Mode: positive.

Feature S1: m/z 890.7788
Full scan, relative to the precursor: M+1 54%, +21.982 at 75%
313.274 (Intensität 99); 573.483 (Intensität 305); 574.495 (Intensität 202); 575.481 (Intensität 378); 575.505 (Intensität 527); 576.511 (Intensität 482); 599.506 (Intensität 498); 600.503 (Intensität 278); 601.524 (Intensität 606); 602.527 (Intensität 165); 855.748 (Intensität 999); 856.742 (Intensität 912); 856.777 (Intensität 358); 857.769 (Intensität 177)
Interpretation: Composition C55H104NO7+; not identified further. Likely class: Glycerolipids. It comes off at 426 s. Energy setting: 20.
Fragment ions: m/z 313.274 C19H37O3+ | m/z 575.505 C37H67O4+ | m/z 601.524 C39H69O4+ | m/z 855.748 C55H99O6+ loss of H2O + NH3 | m/z 856.742 C54H98NO6+ loss of CH6O

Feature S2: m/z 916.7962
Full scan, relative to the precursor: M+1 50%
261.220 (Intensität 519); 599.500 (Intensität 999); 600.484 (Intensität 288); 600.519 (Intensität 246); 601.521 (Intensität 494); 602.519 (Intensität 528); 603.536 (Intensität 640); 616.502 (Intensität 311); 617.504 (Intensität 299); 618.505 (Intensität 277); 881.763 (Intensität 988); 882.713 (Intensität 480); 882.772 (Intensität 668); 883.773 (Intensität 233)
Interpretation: Composition C57H106NO7+; not identified further. Likely class: Glycerolipids. It comes off at 436 s. Energy setting: 20.
Fragment ions: m/z 261.220 C18H29O+ | m/z 599.500 C39H67O4+ | m/z 600.484 C34H66NO7+ | m/z 600.519 C35H70NO6+ | m/z 601.521 C39H69O4+ | m/z 602.519 C38H68NO4+ | m/z 603.536 C39H71O4+ | m/z 618.505 C38H68NO5+ | m/z 881.763 C57H101O6+ loss of H2O + NH3

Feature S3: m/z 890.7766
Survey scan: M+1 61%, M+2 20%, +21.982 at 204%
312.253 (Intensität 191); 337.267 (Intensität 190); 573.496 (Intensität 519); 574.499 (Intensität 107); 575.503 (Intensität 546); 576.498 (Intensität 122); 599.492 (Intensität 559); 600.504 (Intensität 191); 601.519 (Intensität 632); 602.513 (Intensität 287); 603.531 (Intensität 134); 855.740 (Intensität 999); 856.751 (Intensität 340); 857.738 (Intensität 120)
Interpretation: Composition C55H104NO7+; not identified further. Likely class: Glycerolipids. It comes off at 428 s. Energy setting: 20.
Fragment ions: m/z 312.253 C18H34NO3+ | m/z 575.503 C37H67O4+ | m/z 576.498 C36H66NO4+ | m/z 599.492 C35H67O7+ | m/z 601.519 C39H69O4+ | m/z 602.513 C38H68NO4+ | m/z 603.531 C39H71O4+ | m/z 855.740 C55H99O6+ loss of H2O + NH3

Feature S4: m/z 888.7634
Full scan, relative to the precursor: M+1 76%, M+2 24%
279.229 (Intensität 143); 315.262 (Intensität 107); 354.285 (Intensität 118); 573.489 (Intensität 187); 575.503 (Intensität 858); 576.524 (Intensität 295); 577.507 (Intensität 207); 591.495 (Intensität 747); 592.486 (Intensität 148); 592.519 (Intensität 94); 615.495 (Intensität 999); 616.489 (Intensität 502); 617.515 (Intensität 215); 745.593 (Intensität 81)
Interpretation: Composition C55H102NO7+; not identified further. It comes off at 447 s. Energy setting: 20.
Fragment ions: m/z 573.489 C37H65O4+ | m/z 575.503 C37H67O4+ | m/z 576.524 C33H70NO6+ | m/z 591.495 C37H67O5+ | m/z 592.519 C33H70NO7+ | m/z 615.495 C39H67O5+ | m/z 616.489 C38H66NO5+ | m/z 617.515 C39H69O5+ | m/z 745.593 C46H81O7+ loss of C9H21N

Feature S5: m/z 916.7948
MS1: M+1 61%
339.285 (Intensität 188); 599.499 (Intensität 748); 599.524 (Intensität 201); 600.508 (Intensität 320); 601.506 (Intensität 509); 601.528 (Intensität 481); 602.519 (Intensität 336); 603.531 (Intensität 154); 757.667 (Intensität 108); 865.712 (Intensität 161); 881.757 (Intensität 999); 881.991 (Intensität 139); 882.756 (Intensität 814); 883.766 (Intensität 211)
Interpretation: Composition C57H106NO7+; not identified further. Likely class: Glycerolipids. It comes off at 428 s. Energy setting: 20.
Fragment ions: m/z 599.499 C39H67O4+ | m/z 599.524 C36H71O6+ | m/z 601.506 C35H69O7+ | m/z 602.519 C38H68NO4+ | m/z 757.667 C49H89O5+ loss of C8H17NO2 | m/z 881.757 C57H101O6+ loss of H2O + NH3 | m/z 882.756 C56H100NO6+ loss of CH6O

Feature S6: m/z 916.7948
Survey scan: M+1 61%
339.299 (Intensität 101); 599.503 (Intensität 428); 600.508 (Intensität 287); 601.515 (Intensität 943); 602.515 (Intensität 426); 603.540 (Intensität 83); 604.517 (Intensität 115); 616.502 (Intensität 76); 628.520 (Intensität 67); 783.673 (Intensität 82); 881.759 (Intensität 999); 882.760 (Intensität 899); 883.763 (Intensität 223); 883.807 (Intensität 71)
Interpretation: Composition C57H106NO7+; not identified further. Likely class: Glycerolipids. It comes off at 429 s. Energy setting: 20.
Fragment ions: m/z 599.503 C39H67O4+ | m/z 601.515 C39H69O4+ | m/z 602.515 C38H68NO4+ | m/z 603.540 C39H71O4+ | m/z 881.759 C57H101O6+ loss of H2O + NH3 | m/z 882.760 C56H100NO6+ loss of CH6O

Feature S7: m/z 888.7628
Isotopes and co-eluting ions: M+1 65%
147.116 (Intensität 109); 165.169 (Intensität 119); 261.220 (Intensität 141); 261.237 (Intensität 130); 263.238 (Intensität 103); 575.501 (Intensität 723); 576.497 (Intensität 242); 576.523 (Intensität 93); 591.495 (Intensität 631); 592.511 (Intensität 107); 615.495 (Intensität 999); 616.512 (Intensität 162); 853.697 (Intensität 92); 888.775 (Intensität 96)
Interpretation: Composition C55H102NO7+; not identified further. Likely class: Glycerolipids. It comes off at 445 s. Energy setting: 20.
Fragment ions: m/z 147.116 C11H15+ | m/z 261.220 C18H29O+ | m/z 263.238 C18H31O+ | m/z 575.501 C37H67O4+ | m/z 576.497 C36H66NO4+ | m/z 576.523 C33H70NO6+ | m/z 591.495 C37H67O5+ | m/z 592.511 C33H70NO7+ | m/z 615.495 C39H67O5+ | m/z 616.512 C35H70NO7+ | m/z 888.775 C55H102NO7+ (precursor)

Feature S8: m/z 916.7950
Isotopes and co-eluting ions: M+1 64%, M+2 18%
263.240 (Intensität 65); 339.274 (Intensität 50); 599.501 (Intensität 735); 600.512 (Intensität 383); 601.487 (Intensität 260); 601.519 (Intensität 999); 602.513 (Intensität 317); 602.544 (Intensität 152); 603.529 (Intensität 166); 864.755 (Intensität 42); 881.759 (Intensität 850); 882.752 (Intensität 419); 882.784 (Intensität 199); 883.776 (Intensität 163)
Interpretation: Composition C57H106NO7+; not identified further. Likely class: Glycerolipids. It comes off at 425 s. Energy setting: 20.
Fragment ions: m/z 599.501 C39H67O4+ | m/z 601.487 C38H65O5+ | m/z 601.519 C39H69O4+ | m/z 602.513 C38H68NO4+ | m/z 881.759 C57H101O6+ loss of H2O + NH3 | m/z 882.752 C56H100NO6+ loss of CH6O

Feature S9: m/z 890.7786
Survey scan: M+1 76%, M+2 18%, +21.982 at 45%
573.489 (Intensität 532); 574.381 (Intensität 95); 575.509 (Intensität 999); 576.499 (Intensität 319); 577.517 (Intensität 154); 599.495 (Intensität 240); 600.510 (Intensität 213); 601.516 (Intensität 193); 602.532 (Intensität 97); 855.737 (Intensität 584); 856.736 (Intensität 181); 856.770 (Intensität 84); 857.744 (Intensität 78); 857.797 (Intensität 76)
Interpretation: Composition C55H104NO7+; not identified further. Likely class: Glycerolipids. It comes off at 424 s. Energy setting: 20.
Fragment ions: m/z 573.489 C37H65O4+ | m/z 576.499 C36H66NO4+ | m/z 577.517 C37H69O4+ | m/z 601.516 C39H69O4+ | m/z 602.532 C35H72NO6+ | m/z 856.736 C54H98NO6+ loss of CH6O

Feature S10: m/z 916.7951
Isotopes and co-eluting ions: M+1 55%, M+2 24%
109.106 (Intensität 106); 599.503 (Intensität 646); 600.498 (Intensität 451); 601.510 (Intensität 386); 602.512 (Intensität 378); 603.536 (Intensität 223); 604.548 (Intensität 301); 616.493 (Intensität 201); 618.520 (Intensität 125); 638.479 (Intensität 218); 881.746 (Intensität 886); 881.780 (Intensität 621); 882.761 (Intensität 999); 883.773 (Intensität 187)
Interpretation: Composition C57H106NO7+; not identified further. Likely class: Glycerolipids. It comes off at 433 s. Energy setting: 20.
Fragment ions: m/z 599.503 C39H67O4+ | m/z 600.498 C38H66NO4+ | m/z 602.512 C38H68NO4+ | m/z 603.536 C39H71O4+ | m/z 604.548 C35H74NO6+ | m/z 616.493 C38H66NO5+ | m/z 882.761 C56H100NO6+ loss of CH6O

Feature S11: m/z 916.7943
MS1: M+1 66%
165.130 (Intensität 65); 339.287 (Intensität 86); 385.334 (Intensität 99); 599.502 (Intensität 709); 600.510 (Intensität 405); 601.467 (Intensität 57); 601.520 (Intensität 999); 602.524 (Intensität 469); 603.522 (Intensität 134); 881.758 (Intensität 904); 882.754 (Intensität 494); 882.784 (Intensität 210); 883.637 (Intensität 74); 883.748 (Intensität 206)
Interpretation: Composition C57H106NO7+; not identified further. Likely class: Glycerolipids. It comes off at 425 s. Energy setting: 20.
Fragment ions: m/z 339.287 C21H39O3+ | m/z 599.502 C39H67O4+ | m/z 601.520 C39H69O4+ | m/z 603.522 C35H71O7+ | m/z 881.758 C57H101O6+ loss of H2O + NH3 | m/z 882.754 C56H100NO6+ loss of CH6O

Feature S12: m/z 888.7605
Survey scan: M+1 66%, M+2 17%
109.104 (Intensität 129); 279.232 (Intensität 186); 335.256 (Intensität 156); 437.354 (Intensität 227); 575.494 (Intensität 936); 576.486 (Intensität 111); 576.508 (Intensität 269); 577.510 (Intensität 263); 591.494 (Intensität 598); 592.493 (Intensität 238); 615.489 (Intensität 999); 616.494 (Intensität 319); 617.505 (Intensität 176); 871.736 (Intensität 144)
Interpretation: Composition C55H102NO7+; not identified further. Likely class: Glycerolipids. It comes off at 446 s. Energy setting: 20.
Fragment ions: m/z 279.232 C18H31O2+ | m/z 335.256 C21H35O3+ | m/z 576.486 C32H66NO7+ | m/z 591.494 C37H67O5+ | m/z 592.493 C36H66NO5+ | m/z 871.736 C55H99O7+ loss of NH3

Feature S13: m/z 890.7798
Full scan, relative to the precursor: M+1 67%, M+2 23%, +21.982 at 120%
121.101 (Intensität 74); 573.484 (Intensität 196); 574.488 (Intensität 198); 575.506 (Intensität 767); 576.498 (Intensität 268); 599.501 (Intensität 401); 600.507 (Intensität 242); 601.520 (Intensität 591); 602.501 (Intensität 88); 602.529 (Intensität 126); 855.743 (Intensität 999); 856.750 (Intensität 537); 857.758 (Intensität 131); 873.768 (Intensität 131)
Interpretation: Composition C55H104NO7+; not identified further. It comes off at 428 s. Energy setting: 20.
Fragment ions: m/z 121.101 C9H13+ | m/z 573.484 C37H65O4+ | m/z 574.488 C36H64NO4+ | m/z 575.506 C37H67O4+ | m/z 576.498 C36H66NO4+ | m/z 601.520 C39H69O4+ | m/z 602.501 C34H68NO7+ | m/z 855.743 C55H99O6+ loss of H2O + NH3

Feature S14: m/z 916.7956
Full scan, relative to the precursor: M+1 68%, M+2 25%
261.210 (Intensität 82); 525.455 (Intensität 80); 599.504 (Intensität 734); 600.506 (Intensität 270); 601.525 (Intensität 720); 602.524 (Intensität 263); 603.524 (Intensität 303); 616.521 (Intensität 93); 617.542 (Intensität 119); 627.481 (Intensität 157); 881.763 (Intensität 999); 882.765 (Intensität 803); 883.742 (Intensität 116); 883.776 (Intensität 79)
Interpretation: Composition C57H106NO7+; not identified further. Likely class: Glycerolipids. It comes off at 432 s. Energy setting: 20.
Fragment ions: m/z 599.504 C39H67O4+ | m/z 881.763 C57H101O6+ loss of H2O + NH3

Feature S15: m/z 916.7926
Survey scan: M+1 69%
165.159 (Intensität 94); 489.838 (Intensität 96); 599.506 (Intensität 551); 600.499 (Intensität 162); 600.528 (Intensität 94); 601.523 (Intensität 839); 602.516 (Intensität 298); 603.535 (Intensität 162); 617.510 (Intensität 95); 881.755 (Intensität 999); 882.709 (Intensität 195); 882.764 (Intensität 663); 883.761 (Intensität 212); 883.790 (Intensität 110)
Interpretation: Composition C57H106NO7+; not identified further. Likely class: Glycerolipids. It comes off at 429 s. Energy setting: 20.
Fragment ions: m/z 599.506 C39H67O4+ | m/z 600.499 C38H66NO4+ | m/z 601.523 C39H69O4+ | m/z 602.516 C38H68NO4+ | m/z 603.535 C39H71O4+ | m/z 617.510 C39H69O5+ | m/z 881.755 C57H101O6+ loss of H2O + NH3

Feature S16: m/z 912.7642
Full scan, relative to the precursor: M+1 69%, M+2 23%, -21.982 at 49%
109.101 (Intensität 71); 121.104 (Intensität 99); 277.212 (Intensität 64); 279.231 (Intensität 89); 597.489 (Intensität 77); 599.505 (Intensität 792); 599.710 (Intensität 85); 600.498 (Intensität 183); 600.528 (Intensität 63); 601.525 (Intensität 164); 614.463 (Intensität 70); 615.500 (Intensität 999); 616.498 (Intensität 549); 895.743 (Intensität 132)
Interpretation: Composition C57H102NO7+; not identified further. It comes off at 429 s. Energy setting: 20.
Fragment ions: m/z 109.101 C8H13+ | m/z 279.231 C18H31O2+ | m/z 597.489 C39H65O4+ | m/z 599.505 C39H67O4+ | m/z 600.498 C38H66NO4+ | m/z 615.500 C39H67O5+ | m/z 616.498 C38H66NO5+ | m/z 895.743 C57H99O7+ loss of NH3

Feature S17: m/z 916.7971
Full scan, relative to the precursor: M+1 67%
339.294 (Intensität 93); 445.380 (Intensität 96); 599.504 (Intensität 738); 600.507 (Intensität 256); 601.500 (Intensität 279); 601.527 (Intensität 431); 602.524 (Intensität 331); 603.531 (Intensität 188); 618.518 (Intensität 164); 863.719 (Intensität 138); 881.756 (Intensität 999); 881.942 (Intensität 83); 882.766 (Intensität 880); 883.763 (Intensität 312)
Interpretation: Composition C57H106NO7+; not identified further. Likely class: Glycerolipids. It comes off at 431 s. Energy setting: 20.
Fragment ions: m/z 445.380 C33H49+ | m/z 599.504 C39H67O4+ | m/z 601.500 C35H69O7+ | m/z 603.531 C39H71O4+ | m/z 881.756 C57H101O6+ loss of H2O + NH3

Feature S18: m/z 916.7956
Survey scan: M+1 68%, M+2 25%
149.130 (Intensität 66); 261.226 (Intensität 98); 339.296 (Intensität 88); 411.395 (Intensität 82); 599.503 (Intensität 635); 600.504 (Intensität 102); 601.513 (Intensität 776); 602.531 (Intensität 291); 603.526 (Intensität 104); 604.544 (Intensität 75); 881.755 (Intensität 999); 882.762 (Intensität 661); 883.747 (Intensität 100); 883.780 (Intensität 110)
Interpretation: Composition C57H106NO7+; not identified further. It comes off at 433 s. Energy setting: 20.
Fragment ions: m/z 599.503 C39H67O4+ | m/z 602.531 C35H72NO6+ | m/z 881.755 C57H101O6+ loss of H2O + NH3 | m/z 882.762 C56H100NO6+ loss of CH6O

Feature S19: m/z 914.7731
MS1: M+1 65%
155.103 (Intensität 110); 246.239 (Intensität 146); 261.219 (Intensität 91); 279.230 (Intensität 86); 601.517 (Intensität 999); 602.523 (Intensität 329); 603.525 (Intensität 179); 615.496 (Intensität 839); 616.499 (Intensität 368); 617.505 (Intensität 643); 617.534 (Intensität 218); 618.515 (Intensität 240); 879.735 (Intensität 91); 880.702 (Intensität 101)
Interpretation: Composition C57H104NO7+; not identified further. Likely class: Glycerolipids. It comes off at 451 s. Energy setting: 20.
Fragment ions: m/z 261.219 C18H29O+ | m/z 601.517 C39H69O4+ | m/z 615.496 C39H67O5+ | m/z 617.534 C36H73O7+

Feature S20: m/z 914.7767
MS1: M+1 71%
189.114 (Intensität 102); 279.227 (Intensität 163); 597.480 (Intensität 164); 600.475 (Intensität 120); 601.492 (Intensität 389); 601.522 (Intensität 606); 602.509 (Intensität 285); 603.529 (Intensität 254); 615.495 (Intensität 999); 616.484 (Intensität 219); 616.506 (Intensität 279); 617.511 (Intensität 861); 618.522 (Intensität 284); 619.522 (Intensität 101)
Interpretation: Composition C57H104NO7+; not identified further. Likely class: Glycerolipids. It comes off at 452 s. Energy setting: 20.
Fragment ions: m/z 601.522 C39H69O4+ | m/z 615.495 C39H67O5+ | m/z 617.511 C39H69O5+

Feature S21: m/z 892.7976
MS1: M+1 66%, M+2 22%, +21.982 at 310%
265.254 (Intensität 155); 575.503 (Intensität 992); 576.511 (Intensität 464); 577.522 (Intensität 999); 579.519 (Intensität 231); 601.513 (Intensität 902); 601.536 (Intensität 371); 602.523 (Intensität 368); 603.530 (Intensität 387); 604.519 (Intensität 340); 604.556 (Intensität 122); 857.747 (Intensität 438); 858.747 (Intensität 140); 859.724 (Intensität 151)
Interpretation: Composition C55H106NO7+; not identified further. Likely class: Glycerolipids. It comes off at 445 s. Energy setting: 20.
Fragment ions: m/z 265.254 C18H33O+ | m/z 575.503 C37H67O4+ | m/z 577.522 C37H69O4+ | m/z 601.536 C36H73O6+ | m/z 603.530 C39H71O4+ | m/z 604.519 C34H70NO7+ | m/z 604.556 C35H74NO6+

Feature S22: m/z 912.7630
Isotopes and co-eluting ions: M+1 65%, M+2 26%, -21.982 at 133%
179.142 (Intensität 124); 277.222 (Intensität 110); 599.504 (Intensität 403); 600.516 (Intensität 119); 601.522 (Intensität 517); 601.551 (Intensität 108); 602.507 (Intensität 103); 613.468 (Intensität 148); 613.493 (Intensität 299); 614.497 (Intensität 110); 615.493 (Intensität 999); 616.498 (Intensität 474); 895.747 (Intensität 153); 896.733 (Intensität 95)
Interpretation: Composition C55H103NNaO7+; not identified further. Another ion of the same compound would help confirm this. It comes off at 427 s. Energy setting: 20.
Fragment ions: m/z 179.142 C12H19O+ | m/z 600.516 C35H70NO6+ | m/z 601.522 C39H69O4+ | m/z 615.493 C37H68NaO5+ | m/z 896.733 C54H99NNaO7+ loss of CH4

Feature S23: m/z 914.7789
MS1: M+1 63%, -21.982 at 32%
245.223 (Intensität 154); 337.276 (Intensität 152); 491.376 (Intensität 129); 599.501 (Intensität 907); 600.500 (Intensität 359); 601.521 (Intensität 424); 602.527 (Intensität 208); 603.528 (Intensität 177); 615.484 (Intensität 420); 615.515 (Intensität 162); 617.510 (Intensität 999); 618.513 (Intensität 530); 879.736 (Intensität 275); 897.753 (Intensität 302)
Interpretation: Composition C57H104NO7+; not identified further. Likely class: Glycerolipids. It comes off at 445 s. Energy setting: 20.
Fragment ions: m/z 599.501 C39H67O4+ | m/z 600.500 C38H66NO4+ | m/z 601.521 C39H69O4+ | m/z 615.515 C36H71O7+ | m/z 617.510 C39H69O5+ | m/z 618.513 C38H68NO5+ | m/z 897.753 C57H101O7+ loss of NH3

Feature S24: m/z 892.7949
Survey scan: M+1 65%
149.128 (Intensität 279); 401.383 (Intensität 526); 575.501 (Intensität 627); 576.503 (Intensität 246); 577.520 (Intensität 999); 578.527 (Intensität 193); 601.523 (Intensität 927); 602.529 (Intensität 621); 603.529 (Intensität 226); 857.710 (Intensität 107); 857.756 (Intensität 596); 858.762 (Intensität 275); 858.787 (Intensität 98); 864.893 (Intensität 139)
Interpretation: Composition C55H106NO7+; not identified further. Likely class: Glycerolipids. It comes off at 439 s. Energy setting: 20.
Fragment ions: m/z 575.501 C37H67O4+ | m/z 577.520 C37H69O4+ | m/z 857.756 C55H101O6+ loss of H2O + NH3

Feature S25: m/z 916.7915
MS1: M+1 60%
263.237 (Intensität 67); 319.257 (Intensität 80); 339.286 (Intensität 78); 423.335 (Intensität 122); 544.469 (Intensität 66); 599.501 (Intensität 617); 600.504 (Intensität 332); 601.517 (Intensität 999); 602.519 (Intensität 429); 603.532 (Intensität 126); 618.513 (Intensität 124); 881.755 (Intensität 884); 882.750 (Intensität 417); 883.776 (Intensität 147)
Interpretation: Composition C57H106NO7+; not identified further. Likely class: Glycerolipids. It comes off at 424 s. Energy setting: 20.
Fragment ions: m/z 263.237 C18H31O+ | m/z 599.501 C39H67O4+ | m/z 601.517 C39H69O4+ | m/z 603.532 C39H71O4+ | m/z 618.513 C38H68NO5+ | m/z 881.755 C57H101O6+ loss of H2O + NH3 | m/z 882.750 C56H100NO6+ loss of CH6O

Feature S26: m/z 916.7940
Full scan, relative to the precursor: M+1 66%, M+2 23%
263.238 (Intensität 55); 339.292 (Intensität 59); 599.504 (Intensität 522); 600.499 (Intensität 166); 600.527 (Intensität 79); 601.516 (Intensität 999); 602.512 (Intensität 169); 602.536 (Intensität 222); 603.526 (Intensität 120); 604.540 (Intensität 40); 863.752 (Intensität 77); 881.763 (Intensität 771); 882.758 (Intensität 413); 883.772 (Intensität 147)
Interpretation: Composition C57H106NO7+; not identified further. It comes off at 426 s. Energy setting: 20.
Fragment ions: m/z 263.238 C18H31O+ | m/z 599.504 C39H67O4+ | m/z 600.499 C38H66NO4+ | m/z 601.516 C39H69O4+ | m/z 602.512 C38H68NO4+ | m/z 602.536 C35H72NO6+ | m/z 863.752 C57H99O5+ loss of 2 H2O + NH3 | m/z 881.763 C57H101O6+ loss of H2O + NH3 | m/z 882.758 C56H100NO6+ loss of CH6O

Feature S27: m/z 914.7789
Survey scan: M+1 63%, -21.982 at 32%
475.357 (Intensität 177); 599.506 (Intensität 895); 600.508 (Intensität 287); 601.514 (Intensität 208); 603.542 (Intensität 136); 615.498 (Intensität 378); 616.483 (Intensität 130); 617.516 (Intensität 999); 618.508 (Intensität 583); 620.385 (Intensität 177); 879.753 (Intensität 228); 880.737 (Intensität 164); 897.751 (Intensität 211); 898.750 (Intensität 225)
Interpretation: Composition C57H104NO7+; not identified further. Likely class: Glycerolipids. It comes off at 444 s. Energy setting: 20.
Fragment ions: m/z 475.357 C33H47O2+ | m/z 599.506 C39H67O4+ | m/z 601.514 C39H69O4+ | m/z 615.498 C39H67O5+ | m/z 617.516 C39H69O5+ | m/z 618.508 C38H68NO5+ | m/z 880.737 C56H98NO6+ loss of CH6O | m/z 897.751 C57H101O7+ loss of NH3 | m/z 898.750 C56H100NO7+ loss of CH4

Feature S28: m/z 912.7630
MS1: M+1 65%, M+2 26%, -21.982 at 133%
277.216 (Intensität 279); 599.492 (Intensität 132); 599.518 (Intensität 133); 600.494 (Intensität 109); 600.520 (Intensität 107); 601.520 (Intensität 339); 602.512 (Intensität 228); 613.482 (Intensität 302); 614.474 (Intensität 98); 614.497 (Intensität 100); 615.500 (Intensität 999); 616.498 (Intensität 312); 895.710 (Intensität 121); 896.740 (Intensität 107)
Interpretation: Composition C55H103NNaO7+; not identified further. Another ion of the same compound would help confirm this. It comes off at 426 s. Energy setting: 20.
Fragment ions: m/z 599.492 C35H67O7+ | m/z 600.494 C36H67NNaO4+ | m/z 600.520 C35H70NO6+ | m/z 613.482 C37H66NaO5+ | m/z 614.474 C36H65NNaO5+ | m/z 616.498 C38H66NO5+

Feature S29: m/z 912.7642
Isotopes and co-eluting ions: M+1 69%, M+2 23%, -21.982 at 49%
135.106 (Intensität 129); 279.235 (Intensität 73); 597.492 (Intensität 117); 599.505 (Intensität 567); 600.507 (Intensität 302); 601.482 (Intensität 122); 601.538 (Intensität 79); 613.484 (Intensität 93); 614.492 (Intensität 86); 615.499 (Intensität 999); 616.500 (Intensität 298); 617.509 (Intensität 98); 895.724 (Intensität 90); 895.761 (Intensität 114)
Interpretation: Composition C57H102NO7+; not identified further. Likely class: Glycerolipids. It comes off at 428 s. Energy setting: 20.
Fragment ions: m/z 597.492 C39H65O4+ | m/z 599.505 C39H67O4+ | m/z 601.482 C38H65O5+ | m/z 601.538 C36H73O6+ | m/z 613.484 C39H65O5+ | m/z 615.499 C39H67O5+

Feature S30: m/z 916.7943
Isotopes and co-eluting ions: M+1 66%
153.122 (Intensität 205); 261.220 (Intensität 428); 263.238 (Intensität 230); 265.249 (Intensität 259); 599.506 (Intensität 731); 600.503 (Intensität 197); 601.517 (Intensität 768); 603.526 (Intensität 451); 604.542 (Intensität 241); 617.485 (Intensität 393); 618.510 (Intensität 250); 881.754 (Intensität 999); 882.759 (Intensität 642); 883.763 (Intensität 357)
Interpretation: Composition C57H106NO7+; not identified further. Likely class: Glycerolipids. It comes off at 435 s. Energy setting: 20.
Fragment ions: m/z 261.220 C18H29O+ | m/z 263.238 C18H31O+ | m/z 599.506 C39H67O4+ | m/z 600.503 C38H66NO4+ | m/z 601.517 C39H69O4+ | m/z 618.510 C38H68NO5+ | m/z 881.754 C57H101O6+ loss of H2O + NH3 | m/z 882.759 C56H100NO6+ loss of CH6O

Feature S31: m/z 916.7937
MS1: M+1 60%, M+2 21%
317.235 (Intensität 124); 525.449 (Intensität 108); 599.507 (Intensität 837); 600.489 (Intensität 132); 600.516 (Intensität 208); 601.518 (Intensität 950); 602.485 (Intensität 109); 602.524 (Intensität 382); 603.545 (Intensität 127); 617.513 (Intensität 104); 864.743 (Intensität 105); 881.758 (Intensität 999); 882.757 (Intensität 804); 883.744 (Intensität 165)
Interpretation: Composition C57H106NO7+; not identified further. It comes off at 427 s. Energy setting: 20.
Fragment ions: m/z 525.449 C32H61O5+ | m/z 599.507 C39H67O4+ | m/z 600.516 C35H70NO6+ | m/z 601.518 C39H69O4+ | m/z 617.513 C39H69O5+ | m/z 864.743 C56H98NO5+ loss of CH8O2 | m/z 881.758 C57H101O6+ loss of H2O + NH3 | m/z 882.757 C56H100NO6+ loss of CH6O

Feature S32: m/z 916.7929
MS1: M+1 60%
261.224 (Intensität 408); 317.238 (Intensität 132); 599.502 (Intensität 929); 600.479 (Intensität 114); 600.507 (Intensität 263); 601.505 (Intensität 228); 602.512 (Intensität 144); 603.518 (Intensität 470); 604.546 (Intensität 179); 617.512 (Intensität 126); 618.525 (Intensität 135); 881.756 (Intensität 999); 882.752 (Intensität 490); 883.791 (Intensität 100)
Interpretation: Composition C57H106NO7+; not identified further. Likely class: Glycerolipids. It comes off at 434 s. Energy setting: 20.
Fragment ions: m/z 599.502 C39H67O4+ | m/z 600.479 C34H66NO7+ | m/z 601.505 C35H69O7+ | m/z 602.512 C38H68NO4+ | m/z 603.518 C35H71O7+ | m/z 617.512 C39H69O5+ | m/z 881.756 C57H101O6+ loss of H2O + NH3 | m/z 882.752 C56H100NO6+ loss of CH6O

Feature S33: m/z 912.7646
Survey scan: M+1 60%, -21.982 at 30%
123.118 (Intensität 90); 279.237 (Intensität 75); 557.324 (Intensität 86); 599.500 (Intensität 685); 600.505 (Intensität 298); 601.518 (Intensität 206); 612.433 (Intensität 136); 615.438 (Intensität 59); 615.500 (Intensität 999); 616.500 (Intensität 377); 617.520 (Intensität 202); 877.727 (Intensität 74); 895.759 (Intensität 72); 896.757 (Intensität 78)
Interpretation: Composition C57H102NO7+; not identified further. Likely class: Glycerolipids. It comes off at 433 s. Energy setting: 20.
Fragment ions: m/z 599.500 C39H67O4+ | m/z 601.518 C39H69O4+ | m/z 615.500 C39H67O5+ | m/z 877.727 C57H97O6+ loss of H2O + NH3

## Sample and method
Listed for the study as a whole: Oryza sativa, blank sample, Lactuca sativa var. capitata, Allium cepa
Instrument: Waters Xevo G2 Q-Tof
Run details: tissue: seed; organism: Sesamum indicum
Data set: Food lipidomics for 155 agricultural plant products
